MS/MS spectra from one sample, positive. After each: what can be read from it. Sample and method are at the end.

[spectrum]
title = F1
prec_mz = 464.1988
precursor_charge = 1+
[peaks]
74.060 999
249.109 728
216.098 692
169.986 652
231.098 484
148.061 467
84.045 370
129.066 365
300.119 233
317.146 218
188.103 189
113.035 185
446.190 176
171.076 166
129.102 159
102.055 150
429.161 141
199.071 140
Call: Likely formula C17H29N5O10 ([M+H]+, ion C17H30N5O10+). Class: Polypeptides. It comes off at 0.3 min.
Candidates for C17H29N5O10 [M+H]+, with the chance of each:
- 0.16 CC(O)C(N)C(=O)NC(CC(N)=O)C(=O)NC(C(=O)NC(CCC(=O)O)C(=O)O)C(C)O (in silico)
- 0.84 none of these
Annotated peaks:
- 446.190: C17H28N5O9+ (loss of H2O)
- 429.161: C17H25N4O9+ (loss of H2O + NH3)
- 317.146: C12H21N4O6+
- 300.119: C12H18N3O6+
- 249.109: C9H17N2O6+
- 231.098: C9H15N2O5+
- 216.098: C8H14N3O4+
- 199.071: C8H11N2O4+
- 188.103: C7H14N3O3+
- 171.076: C7H11N2O3+
- 148.061: C5H10NO4+
- 129.102: C6H13N2O+
- 129.066: C5H9N2O2+
- 113.035: C4H5N2O2+
- 102.055: C4H8NO2+
- 84.045: C4H6NO+
- 74.060: C3H8NO+

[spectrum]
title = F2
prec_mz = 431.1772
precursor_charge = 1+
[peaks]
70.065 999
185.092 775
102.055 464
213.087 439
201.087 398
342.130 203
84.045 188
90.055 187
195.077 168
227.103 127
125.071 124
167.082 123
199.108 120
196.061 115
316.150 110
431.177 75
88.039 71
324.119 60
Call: Likely formula C17H26N4O9 ([M+H]+, ion C17H27N4O9+). Class: Polypeptides. It comes off at 0.3 min.
Candidates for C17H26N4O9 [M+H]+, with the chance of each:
- 0.07 CC(NC(=O)C(CCC(=O)O)NC(=O)C(CC(=O)O)NC(=O)C1CCCN1)C(=O)O (in silico)
- 0.06 Cortagen, CC(N)C(=O)NC(CCC(=O)O)C(=O)NC(CC(=O)O)C(=O)N1CCCC1C(=O)O
- 0.05 CC(NC(=O)C(CCC(=O)O)NC(=O)C1CCCN1C(=O)C(N)CC(=O)O)C(=O)O (in silico)
- 0.82 none of these
Annotated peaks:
- 431.177: C17H27N4O9+ (precursor)
- 342.130: C14H20N3O7+ (loss of C3H7NO2)
- 324.119: C14H18N3O6+
- 316.150: C13H22N3O6+
- 227.103: C10H15N2O4+
- 213.087: C9H13N2O4+
- 201.087: C8H13N2O4+
- 199.108: C9H15N2O3+
- 196.061: C9H10NO4+
- 195.077: C9H11N2O3+
- 185.092: C8H13N2O3+
- 167.082: C8H11N2O2+
- 125.071: C6H9N2O+
- 102.055: C4H8NO2+
- 90.055: C3H8NO2+
- 88.039: C3H6NO2+
- 84.045: C4H6NO+
- 70.065: C4H8N+

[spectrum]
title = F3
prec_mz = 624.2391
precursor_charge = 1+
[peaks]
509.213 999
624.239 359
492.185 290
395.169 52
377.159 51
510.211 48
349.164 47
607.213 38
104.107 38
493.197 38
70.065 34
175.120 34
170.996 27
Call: Likely formula C27H35N7O9 ([M+Na]+, ion C27H35N7NaO9+). Class: Polypeptides. It comes off at 0.3 min.

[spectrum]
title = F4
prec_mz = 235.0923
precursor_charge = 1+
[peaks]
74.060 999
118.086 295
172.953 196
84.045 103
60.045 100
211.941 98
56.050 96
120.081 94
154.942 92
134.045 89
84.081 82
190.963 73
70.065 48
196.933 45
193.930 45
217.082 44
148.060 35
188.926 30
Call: Likely formula C8H14N2O6 ([M+H]+, ion C8H15N2O6+). Class: Carboxylic acids and derivatives. It comes off at 0.4 min.
Candidates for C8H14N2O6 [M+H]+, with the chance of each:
- 0.34 Thr-Asp, CC(O)C(N)C(=O)NC(CC(=O)O)C(=O)O
- 0.66 none of these
Annotated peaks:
- 217.082: C8H13N2O5+ (loss of H2O)
- 134.045: C4H8NO4+
- 118.086: C5H12NO2+
- 84.081: C5H10N+
- 84.045: C4H6NO+
- 74.060: C3H8NO+
- 70.065: C4H8N+
- 60.045: C2H6NO+
- 56.050: C3H6N+

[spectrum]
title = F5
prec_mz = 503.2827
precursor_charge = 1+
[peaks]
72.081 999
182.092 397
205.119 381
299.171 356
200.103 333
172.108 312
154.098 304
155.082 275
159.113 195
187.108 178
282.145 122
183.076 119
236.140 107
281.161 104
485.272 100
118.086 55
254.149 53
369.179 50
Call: Likely formula C21H38N6O8 ([M+H]+, ion C21H39N6O8+). Class: Carboxylic acids and derivatives. It comes off at 1.7 min.
Candidates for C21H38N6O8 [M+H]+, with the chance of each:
- 0.22 CC(NC(=O)C(N)CCC(N)=O)C(=O)NC(C(=O)NC(CO)C(=O)NC(C(=O)O)C(C)C)C(C)C (in silico)
- 0.78 none of these
Annotated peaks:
- 485.272: C21H37N6O7+ (loss of H2O)
- 282.145: C13H20N3O4+
- 236.140: C12H18N3O2+
- 205.119: C8H17N2O4+
- 200.103: C8H14N3O3+
- 187.108: C8H15N2O3+
- 183.076: C8H11N2O3+
- 182.092: C8H12N3O2+
- 172.108: C7H14N3O2+
- 159.113: C7H15N2O2+
- 155.082: C7H11N2O2+
- 154.098: C7H12N3O+
- 118.086: C5H12NO2+
- 72.081: C4H10N+

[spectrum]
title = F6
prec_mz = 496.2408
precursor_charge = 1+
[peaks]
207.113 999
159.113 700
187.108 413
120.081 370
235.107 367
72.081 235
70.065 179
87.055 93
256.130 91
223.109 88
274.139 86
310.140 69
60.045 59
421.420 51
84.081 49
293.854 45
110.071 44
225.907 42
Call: Likely formula C22H33N5O8 ([M+H]+, ion C22H34N5O8+). Class: Polypeptides. It comes off at 2.3 min.
Candidates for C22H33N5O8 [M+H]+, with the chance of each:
- 0.22 CC(C)C(NC(=O)C(N)CO)C(=O)NC(CO)C(=O)NC(Cc1ccccc1)C(=O)NCC(=O)O (in silico)
- 0.78 none of these
Annotated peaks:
- 310.140: C14H20N3O5+
- 274.139: C11H20N3O5+
- 256.130: C11H18N3O4+
- 235.107: C12H15N2O3+
- 223.109: C11H15N2O3+
- 207.113: C11H15N2O2+
- 187.108: C8H15N2O3+
- 159.113: C7H15N2O2+
- 120.081: C8H10N+
- 110.071: C5H8N3+
- 87.055: C3H7N2O+
- 84.081: C5H10N+
- 72.081: C4H10N+
- 70.065: C4H8N+
- 60.045: C2H6NO+

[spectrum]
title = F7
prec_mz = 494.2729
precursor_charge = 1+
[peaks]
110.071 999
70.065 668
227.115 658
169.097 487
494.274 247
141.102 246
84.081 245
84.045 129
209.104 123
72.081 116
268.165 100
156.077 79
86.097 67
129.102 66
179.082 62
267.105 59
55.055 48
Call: Composition C22H36N7O6+; not identified further. Class: Polypeptides. It comes off at 2.4 min.
Annotated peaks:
- 494.274: C22H36N7O6+ (precursor)
- 268.165: C13H22N3O3+
- 267.105: C6H15N6O6+
- 227.115: C9H15N4O3+
- 209.104: C9H13N4O2+
- 179.082: C9H11N2O2+
- 169.097: C8H13N2O2+
- 156.077: C6H10N3O2+
- 141.102: C7H13N2O+
- 129.102: C6H13N2O+
- 110.071: C5H8N3+
- 86.097: C5H12N+
- 84.081: C5H10N+
- 84.045: C4H6NO+
- 72.081: C4H10N+
- 70.065: C4H8N+
- 55.055: C4H7+

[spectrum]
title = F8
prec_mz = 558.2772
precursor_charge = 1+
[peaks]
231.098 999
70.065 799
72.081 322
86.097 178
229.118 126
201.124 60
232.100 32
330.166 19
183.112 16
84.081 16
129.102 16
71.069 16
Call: Composition C24H40N5O10+; not identified further. It comes off at 2.4 min.
Annotated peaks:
- 231.098: C9H15N2O5+
- 229.118: C10H17N2O4+
- 201.124: C9H17N2O3+
- 86.097: C5H12N+
- 72.081: C4H10N+
- 70.065: C4H8N+

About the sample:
Sample origin: Mus musculus
Mass spectrometer: Q Exactive
Run details: method: reverse phase C18, positive ESI, Q Exactive; extract: methanol-water (1:1); material: ileum
Dataset: ABX 3D Mouse Plates 1-16
